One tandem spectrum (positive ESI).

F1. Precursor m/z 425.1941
119.087 [344], 121.100 [552] = C9H13+, 122.076 [370], 123.041 [1989], 123.081 [594] = C8H11O+, 137.061 [411], 139.077 [781], 143.071 [349] = C7H11O3+, 163.038 [494] = C9H7O3+, 163.071 [453], 167.067 [354] = C7H12NaO3+, 179.069 [963], 179.106 [828] = C11H15O2+, 181.082 [1364], 193.079 [734], 195.099 [620], 197.078 [359], 207.061 [422] = C9H12NaO4+, 209.079 [682], 235.093 [474] = C11H16NaO4+, 237.109 [1155], 238.113 [427], 241.104 [364] = C10H18NaO5+, 245.069 [359], 251.120 [364], 265.110 [354], 295.153 [599], 311.149 [422] = C16H23O6+, 319.138 [786], 337.139 [781] = C19H22NaO4+ loss of C4H8O2, 351.180 [505], 365.152 [354], 423.202 [671], 425.194 [10000] = C23H30NaO6+ (precursor)
Call: Ion C23H30NaO6+, likely [M+Na]+ of C23H30O6; structure open. This ion alone may not settle the call. RT 253 s.

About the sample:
Acquired on: impact HD
Study design: Fungal isolates from a culture collection were grown on a Cheerios-based medium and profiled by LC-MS/MS for molecular networking. The runs include many fungal isolates, medium-only Cheerios controls, blanks and pooled QC.
Preparation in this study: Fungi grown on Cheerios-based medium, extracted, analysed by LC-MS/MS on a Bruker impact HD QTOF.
This injection: run type: medium control; method: LC-MS/MS, Bruker impact HD; medium: Cheerios-based medium
Dataset: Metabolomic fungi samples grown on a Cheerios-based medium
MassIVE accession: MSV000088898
